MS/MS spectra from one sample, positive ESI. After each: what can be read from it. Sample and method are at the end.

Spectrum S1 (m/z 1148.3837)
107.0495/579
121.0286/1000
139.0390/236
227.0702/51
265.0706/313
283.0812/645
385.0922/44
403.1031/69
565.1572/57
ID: Not annotated. Retention time: 280 s.

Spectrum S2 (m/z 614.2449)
85.0290/116 C4H5O2+
91.0547/134 C7H7+
105.0338/64 C7H5O+
127.0391/51 C6H7O3+
145.0496/75 C6H9O4+
273.1120/1000 C16H17O4+
ID: Ion C28H40NO14+, likely [M+NH4]+ of C28H36O14; structure open. (p = 0.92). Retention time: 291 s.

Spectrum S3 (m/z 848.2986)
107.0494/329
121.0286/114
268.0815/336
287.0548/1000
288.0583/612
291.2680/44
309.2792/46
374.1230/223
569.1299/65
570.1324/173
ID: No confident match or formula. Retention time: 297 s.

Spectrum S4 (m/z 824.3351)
93.0340/41 C6H5O+
149.0597/103 C9H9O2+
153.0909/50 C9H13O2+
167.0704/127 C9H11O3+
177.0546/151 C10H9O3+
181.0496/225 C9H9O4+
181.0858/165 C10H13O3+
191.0703/466 C11H11O3+
209.0808/1000 C11H13O4+
219.1015/51 C13H15O3+
263.0913/153 C14H15O5+
357.1335/53 C20H21O6+
385.1279/82 C21H21O7+
417.1544/162 C22H25O8+
ID: Ion C39H54NO18+, likely [M+NH4]+ of C39H50O18; structure open. (p = 0.98). Retention time: 300 s.
Candidates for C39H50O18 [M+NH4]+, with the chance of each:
  COc1cc(C2OCC3C(c4cc(OC)c(OC(CO)C(O)c5cc(OC)c(OC6OC(CO)C(O)C(O)C6O)c(OC)c5)c(OC)c4)OCC23)cc(OC)c1O 9%
  COc1cc(C(O)C(CO)Oc2c(OC)cc(C3OCC4C(c5cc(OC)c(OC6OC(CO)C(O)C(O)C6O)c(OC)c5)OCC34)cc2OC)cc(OC)c1O 7%
  something else 84%

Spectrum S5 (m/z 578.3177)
69.0343/69 C4H5O+
81.0705/101 C6H9+
85.0290/994 C4H5O2+
91.0396/91 C3H7O3+
93.0704/67 C7H9+
95.0860/178 C7H11+
97.0288/210 C5H5O2+
99.0444/51 C5H7O2+
105.0704/132 C8H9+
107.0862/106 C8H11+
109.0285/58 C6H5O2+
109.1014/64 C8H13+
119.0857/113 C9H11+
121.1014/137 C9H13+
127.0391/407 C6H7O3+
131.0856/118 C10H11+
133.1012/77 C10H13+
135.1170/76 C10H15+
139.1114/52 C9H15O+
145.0496/905 C6H9O4+
145.1012/189 C11H13+
159.1170/131 C12H15+
161.1325/701 C12H17+
163.0602/234 C6H11O5+
173.1331/78 C13H17+
175.0602/73 C7H11O5+
191.1789/67 C14H23+
201.1638/1000 C15H21+
203.1803/46 C15H23+
219.1744/702 C15H23O+
254.1211/49
363.2169/79
ID: Ion C27H48NO12+, likely [M+NH4]+ of C27H44O12; structure open. (p = 0.98). Retention time: 301 s.

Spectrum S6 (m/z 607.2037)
71.0498/126 C4H7O+
85.0290/155 C4H5O2+
129.0550/60 C6H9O3+
311.0913/623 C18H15O5+
341.1021/1000 C19H17O6+
351.1224/58 C21H19O5+
365.1021/771 C21H17O6+
377.1015/64
379.1188/51 C22H19O6+
389.1010/90
395.1127/353 C22H19O7+
407.1127/313
425.1232/409 C23H21O8+ (loss of C6H14O6)
443.1338/432 C23H23O9+ (loss of C6H12O5)
461.1435/89
ID: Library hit: embinin; C29H34O14; [M+H]+; COc1ccc(-c2cc(=O)c3c(O)c(C4OC(CO)C(O)C(O)C4OC4OC(C)C(O)C(O)C4O)c(OC)cc3o2)cc1. Isomers are not excluded. Retention time: 306 s.

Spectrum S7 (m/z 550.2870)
71.0498/115 C4H7O+
85.0290/323 C4H5O2+
85.0655/82 C5H9O+
95.0861/42 C7H11+
97.0290/63 C5H5O2+
97.0653/105 C6H9O+
107.0863/63 C8H11+
121.1013/217 C9H13+
127.0391/210 C6H7O3+
133.1012/712 C10H13+
135.0804/139 C9H11O+
145.0496/587 C6H9O4+
147.1169/195 C11H15+
149.1325/122 C11H17+
163.0601/295 C6H11O5+
173.1326/278 C13H17+
191.1430/1000 C13H19O+
209.1539/48 C13H21O2+
271.0595/225 C15H11O5+
272.0632/284
325.1128/162 C12H21O10+
ID: Ion C25H44NO12+, likely [M+NH4]+ of C25H40O12; structure open. (p = 0.95). Retention time: 309 s.

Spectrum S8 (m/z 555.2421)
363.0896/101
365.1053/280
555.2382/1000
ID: Unassigned. Retention time: 309 s.

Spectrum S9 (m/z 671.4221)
57.0707/105 C4H9+
69.0705/197 C5H9+
81.0705/445 C6H9+
83.0861/205 C6H11+
85.0289/130 C4H5O2+
85.0653/111 C5H9O+
95.0860/470 C7H11+
97.1016/229 C7H13+
99.0809/152 C6H11O+
107.0859/73 C8H11+
109.1014/400 C8H13+
111.1171/302 C8H15+
123.1171/350 C9H15+
125.1324/145 C9H17+
127.1121/103 C8H15O+
135.1166/81 C10H15+
137.1325/425 C10H17+
139.1479/78 C10H19+
143.1430/62 C9H19O+
145.0498/115 C6H9O4+
149.1324/286 C11H17+
151.1481/354 C11H19+
155.1430/319 C10H19O+
163.1481/172 C12H19+
165.1638/219 C12H21+
167.1431/118 C11H19O+
179.1797/108 C13H23+
191.1795/86 C14H23+
193.1953/64 C14H25+
205.1946/97 C15H25+
219.2104/110 C16H27+
275.2732/362 C20H35+
281.2839/331 C19H37O+
293.2837/1000 C20H37O+
311.2943/524 C20H39O2+
329.3051/150 C20H41O3+
ID: The ion is C32H63O14+. (p = 0.96). Retention time: 310 s.

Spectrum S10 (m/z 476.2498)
85.0289/66 C4H5O2+
105.0186/60 C3H5O4+
119.0858/247 C9H11+
127.0391/84 C6H7O3+
133.1013/382 C10H13+
135.1169/54 C10H15+
145.0495/48 C6H9O4+
175.1482/1000 C13H19+
193.1587/262 C13H21O+
211.1692/225 C13H23O2+
ID: Ion C22H38NO10+, likely [M+NH4]+ of C22H34O10; structure open. (p = 0.94). Retention time: 315 s.
Candidates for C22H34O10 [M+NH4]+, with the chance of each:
  CC1=CC(=O)CC(C)(C)C1CCC(C)OC1OC(COC(=O)CC(=O)O)C(O)C(O)C1O 38%
  CC(=O)CCC1=C(C)CC(OC2OC(COC(=O)CC(=O)O)C(O)C(O)C2O)CC1(C)C (in silico) 4%
  something else 58%

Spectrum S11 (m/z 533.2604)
69.0342/60 C4H5O+
85.0289/553 C4H5O2+
91.0395/47 C3H7O3+
97.0288/152 C5H5O2+
109.0287/45 C6H5O2+
123.0806/45 C8H11O+
127.0391/283 C6H7O3+
135.0805/132 C9H11O+
145.0495/464 C6H9O4+
163.0601/50 C6H11O5+
165.1274/224 C11H17O+
175.1482/52 C13H19+
191.1430/1000 C13H19O+
193.1587/160 C13H21O+
209.1535/164 C13H21O2+
371.2064/86 C19H31O7+ (loss of C6H10O5)
533.2593/289 C25H41O12+ precursor
ID: The ion is C25H41O12+. (p = 0.98). Retention time: 321 s.

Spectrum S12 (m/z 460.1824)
69.0342/61 C4H5O+
81.0340/46 C5H5O+
85.0289/414 C4H5O2+
87.0082/66 C3H3O3+
97.0288/137 C5H5O2+
99.0444/72 C5H7O2+
105.0186/252 C3H5O4+
108.0447/76
109.0287/184 C6H5O2+
127.0391/503 C6H7O3+
145.0495/261 C6H9O4+
154.0625/41
159.0288/172 C6H7O5+
163.0753/170 C10H11O2+
195.1015/1000 C11H15O3+
231.0499/127 C9H11O7+
248.0765/54 C9H14NO7+
ID: Ion C20H30NO11+, likely [M+NH4]+ of C20H26O11; structure open. (p = 1.00). Retention time: 323 s.
Candidates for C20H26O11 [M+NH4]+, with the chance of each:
  C=CCc1cc(OC)c(OC2OC(COC(=O)CC(=O)O)C(O)C(O)C2O)c(OC)c1 (in silico) 11%
  something else 89%

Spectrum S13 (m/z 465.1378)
216.0758/74 C11H13NaO3+•
217.0835/203 C11H14NaO3+
227.0523/49 C8H12NaO6+
271.0421/68 C9H12NaO8+ (loss of C11H14O3)
379.1363/109 C17H24NaO8+ (loss of C3H2O3)
421.1466/592 C19H26NaO9+ (loss of CO2)
465.1367/1000 C20H26NaO11+ precursor
ID: Ion C20H26NaO11+, likely [M+Na]+ of C20H26O11; structure open. (p = 0.97). Retention time: 323 s.
Candidates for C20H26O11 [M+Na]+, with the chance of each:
  CC=Cc1cc(OC)c(OC2OC(COC(=O)CC(=O)O)C(O)C(O)C2O)c(OC)c1 (in silico) 18%
  something else 82%

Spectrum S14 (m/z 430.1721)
55.0186/43 C3H3O+
57.0344/44 C3H5O+
69.0341/122 C4H5O+
73.0290/55 C3H5O2+
85.0290/709 C4H5O2+
87.0083/74 C3H3O3+
97.0289/218 C5H5O2+
99.0444/102 C5H7O2+
105.0187/312 C3H5O4+
108.0446/65
109.0285/248 C6H5O2+
127.0391/1000 C6H7O3+
145.0497/522 C6H9O4+
147.0290/66 C5H7O5+
159.0290/306 C6H7O5+
165.0919/41 C10H13O2+
231.0492/186 C9H11O7+ (loss of C10H17NO3)
233.1553/45
270.9537/42
336.6555/72
ID: Ion C19H28NO10+, likely [M+NH4]+ of C19H24O10; structure open. (p = 0.96). Retention time: 329 s.
Candidates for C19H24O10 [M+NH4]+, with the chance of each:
  C=CCc1ccc(OC2OC(COC(=O)CC(=O)O)C(O)C(O)C2O)c(OC)c1 26%
  something else 74%

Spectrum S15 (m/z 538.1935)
69.0343/56 C4H5O+
85.0289/317 C4H5O2+
87.0080/42 C3H3O3+
97.0288/126 C5H5O2+
99.0445/71 C5H7O2+
105.0186/175 C3H5O4+
109.0287/147 C6H5O2+
123.0443/72 C7H7O2+
127.0388/291 C6H7O3+
137.0598/149 C8H9O2+
145.0494/240 C6H9O4+
149.0598/398 C9H9O2+
159.0288/152 C6H7O5+
161.0596/50 C10H9O2+
175.0766/69
179.0699/48 C10H11O3+
191.0705/48 C11H11O3+
231.0493/47 C9H11O7+
255.1012/60 C16H15O3+
269.1175/119 C17H17O3+
273.1120/646 C16H17O4+
283.0971/167 C17H15O4+
285.1118/137 C17H17O4+
295.0961/165 C18H15O4+
297.1122/1000 C18H17O4+
297.1457/63
309.1127/74 C19H17O4+
315.1224/172 C18H19O5+
321.1128/91
339.1230/369 C20H19O5+ (loss of C5H13NO7)
363.1228/263 C22H19O5+ (loss of C3H13NO7)
365.1045/50
381.1331/218 C22H21O6+ (loss of C3H11NO6)
ID: Ion C25H32NO12+, likely [M+NH4]+ of C25H28O12; structure open. (p = 0.92). Retention time: 332 s.

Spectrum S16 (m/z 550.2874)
85.0289/368 C4H5O2+
85.0654/304 C5H9O+
87.0447/50 C4H7O2+
91.0394/60 C3H7O3+
95.0859/73 C7H11+
97.0289/94 C5H5O2+
119.0858/40 C9H11+
123.1171/60 C9H15+
127.0390/188 C6H7O3+
133.1014/105 C10H13+
135.1169/48 C10H15+
145.0496/443 C6H9O4+
161.1317/60 C12H17+
163.0602/108 C6H11O5+
163.1480/150 C12H19+
173.1325/793 C13H17+
175.1476/211 C13H19+
191.1429/1000 C13H19O+
209.1533/460 C13H21O2+
325.1150/45
336.6541/46
371.2068/178 C19H31O7+ (loss of C6H13NO5)
533.2599/41 C25H41O12+ (loss of NH3)
ID: Ion C25H44NO12+, likely [M+NH4]+ of C25H40O12; structure open. (p = 0.81). Retention time: 332 s.

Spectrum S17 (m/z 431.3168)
55.0551/61 C4H7+
55.0577/60
69.0705/885 C5H9+
81.0704/238 C6H9+
83.0862/87 C6H11+
95.0861/204 C7H11+
97.0654/113 C6H9O+
97.1014/97 C7H13+
109.1015/125 C8H13+
111.1171/1000 C8H15+
121.1013/207 C9H13+
137.0594/337 C8H9O2+
139.1117/959 C9H15O+
147.1171/78 C11H15+
151.0753/149 C9H11O2+
157.1224/268 C9H17O2+
161.1324/72 C12H17+
163.0756/291 C10H11O2+
177.0907/503 C11H13O2+
191.1073/387 C12H15O2+
200.7976/71
257.1902/114 C18H25O+ (loss of C9H18O3)
395.2947/139 C27H39O2+ (loss of 2 H2O)
413.3047/253 C27H41O3+ (loss of H2O)
431.3164/209 C27H43O4+ precursor
ID: Ion formula probably C27H43O4+. (p = 0.81). Retention time: 333 s.

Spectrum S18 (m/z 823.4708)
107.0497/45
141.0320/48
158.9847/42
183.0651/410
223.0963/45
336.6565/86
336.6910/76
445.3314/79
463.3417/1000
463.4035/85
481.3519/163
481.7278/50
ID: Unassigned. Retention time: 333 s.

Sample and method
Source: Vanilla planifolia
Mass spectrometer: Orbitrap Fusion
Material: leaf
Setting: botanical garden, adult live plants
Study: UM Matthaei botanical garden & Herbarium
Keywords: Plant peptides
